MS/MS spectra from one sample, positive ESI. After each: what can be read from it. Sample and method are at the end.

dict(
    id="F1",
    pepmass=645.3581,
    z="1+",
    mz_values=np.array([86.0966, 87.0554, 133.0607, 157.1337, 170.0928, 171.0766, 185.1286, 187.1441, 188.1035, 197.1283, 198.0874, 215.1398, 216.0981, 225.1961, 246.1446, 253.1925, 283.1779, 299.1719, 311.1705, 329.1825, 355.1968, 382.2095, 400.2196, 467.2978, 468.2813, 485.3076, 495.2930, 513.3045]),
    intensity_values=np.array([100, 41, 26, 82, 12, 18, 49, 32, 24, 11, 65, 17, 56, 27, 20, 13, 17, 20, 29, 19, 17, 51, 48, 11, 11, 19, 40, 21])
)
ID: C27H49N8O10+; most likely C27H48N8O10 as [M+H]+. No structure assigned. Likely class: Carboxylic acids and derivatives. Estimated probability 0.90. RT 114 s.
Assigned peaks: m/z 513.3045 C23H41N6O7+ (C4H8N2O3 lost); m/z 382.2095 C17H28N5O5+; m/z 253.1925 C14H25N2O2+; m/z 246.1446 C10H20N3O4+; m/z 225.1961 C13H25N2O+; m/z 216.0981 C8H14N3O4+; m/z 215.1398 C10H19N2O3+; m/z 198.0874 C8H12N3O3+; m/z 197.1283 C10H17N2O2+; m/z 188.1035 C7H14N3O3+; m/z 187.1441 C9H19N2O2+; m/z 185.1286 C9H17N2O2+; m/z 171.0766 C7H11N2O3+; m/z 170.0928 C7H12N3O2+; m/z 157.1337 C8H17N2O+; m/z 133.0607 C4H9N2O3+; m/z 87.0554 C3H7N2O+; m/z 86.0966 C5H12N+

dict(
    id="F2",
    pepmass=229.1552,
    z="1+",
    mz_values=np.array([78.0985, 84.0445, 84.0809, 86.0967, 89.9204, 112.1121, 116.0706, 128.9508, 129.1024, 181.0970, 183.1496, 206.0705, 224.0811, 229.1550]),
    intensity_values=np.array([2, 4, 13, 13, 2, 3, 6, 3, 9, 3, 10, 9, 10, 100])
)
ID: Ion formula C11H21N2O3+; adduct and structure open. Likely class: Carboxylic acids and derivatives. Estimated probability 0.98. RT 117 s.
Assigned peaks: m/z 229.1550 precursor; m/z 183.1496 C10H19N2O+ (CH2O2 lost); m/z 181.0970 C9H13N2O2+ (C2H8O lost); m/z 129.1024 C6H13N2O+ (C5H8O2 lost); m/z 116.0706 C5H10NO2+ (C6H11NO lost); m/z 112.1121 C7H14N+ (C4H7NO3 lost); m/z 86.0967 C5H12N+ (C6H9NO3 lost); m/z 84.0809 C5H10N+ (C6H11NO3 lost); m/z 84.0445 C4H6NO+ (C7H15NO2 lost)

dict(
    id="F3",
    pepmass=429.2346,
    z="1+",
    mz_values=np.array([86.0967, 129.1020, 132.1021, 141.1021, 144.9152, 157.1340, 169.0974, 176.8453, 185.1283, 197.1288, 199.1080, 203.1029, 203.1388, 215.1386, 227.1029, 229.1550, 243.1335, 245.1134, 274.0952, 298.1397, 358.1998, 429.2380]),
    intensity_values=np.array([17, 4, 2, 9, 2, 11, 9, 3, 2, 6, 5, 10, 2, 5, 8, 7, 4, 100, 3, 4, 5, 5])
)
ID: C19H33N4O7+; most likely C19H32N4O7 as [M+H]+. No structure assigned. Estimated probability 0.98. RT 117 s.
Candidates for C19H32N4O7 [M+H]+, with the chance of each: CCC(C)C(NC(=O)C(C)N)C(=O)N1CCCC1C(=O)NC(CCC(=O)O)C(=O)O (in silico): 0.04; CC(C)CC(NC(=O)C(C)N)C(=O)NC(CCC(=O)O)C(=O)N1CCCC1C(=O)O: 0.03; CC(C)CC(NC(=O)C(C)N)C(=O)N1CCCC1C(=O)NC(CCC(=O)O)C(=O)O (in silico): 0.03; other: 0.90
Assigned peaks: m/z 429.2380 precursor; m/z 298.1397 C13H20N3O5+ (C6H13NO2 lost); m/z 245.1134 C10H17N2O5+ (C9H16N2O2 lost); m/z 243.1335 C11H19N2O4+ (C8H14N2O3 lost); m/z 229.1550 C11H21N2O3+; m/z 227.1029 C10H15N2O4+; m/z 215.1386 C10H19N2O3+; m/z 203.1029 C8H15N2O4+; m/z 199.1080 C9H15N2O3+; m/z 197.1288 C10H17N2O2+; m/z 169.0974 C8H13N2O2+; m/z 157.1340 C8H17N2O+; m/z 141.1021 C7H13N2O+; m/z 86.0967 C5H12N+

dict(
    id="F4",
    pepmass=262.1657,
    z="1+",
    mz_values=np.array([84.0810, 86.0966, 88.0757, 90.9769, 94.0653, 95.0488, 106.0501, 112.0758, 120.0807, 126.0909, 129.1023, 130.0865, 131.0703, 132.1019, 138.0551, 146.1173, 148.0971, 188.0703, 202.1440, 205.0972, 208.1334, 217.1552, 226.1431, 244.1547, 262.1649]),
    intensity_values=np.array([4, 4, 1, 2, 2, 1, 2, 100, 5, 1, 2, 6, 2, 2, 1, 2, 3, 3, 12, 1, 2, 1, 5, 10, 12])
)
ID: C12H24NO5+; most likely C12H23NO5 as [M+H]+. No structure assigned. Estimated probability 0.92. RT 118 s.
Assigned peaks: m/z 262.1649 precursor; m/z 244.1547 C12H22NO4+ (H2O lost); m/z 226.1431 C12H20NO3+ (2 H2O lost); m/z 202.1440 C10H20NO3+ (C2H4O2 lost); m/z 130.0865 C6H12NO2+ (C6H12O3 lost); m/z 120.0807 C8H10N+ (C4H14O5 lost); m/z 112.0758 C6H10NO+ (C6H14O4 lost); m/z 86.0966 C5H12N+ (C7H12O5 lost); m/z 84.0810 C5H10N+ (C7H14O5 lost)

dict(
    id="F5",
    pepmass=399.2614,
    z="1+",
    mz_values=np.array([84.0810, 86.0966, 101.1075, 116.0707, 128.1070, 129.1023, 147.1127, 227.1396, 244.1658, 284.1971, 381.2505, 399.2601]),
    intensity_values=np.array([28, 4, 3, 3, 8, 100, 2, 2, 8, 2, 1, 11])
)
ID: C19H35N4O5+; most likely C19H34N4O5 as [M+H]+. No structure assigned. Estimated probability 0.99. RT 119 s.
Assigned peaks: m/z 399.2601 precursor; m/z 244.1658 C11H22N3O3+ (C8H13NO2 lost); m/z 129.1023 C6H13N2O+; m/z 128.1070 C7H14NO+; m/z 84.0810 C5H10N+

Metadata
Organism: Bacillus subtilis
Acquired on: Q Exactive
Dataset: Bacillus-Fungus interaction IV
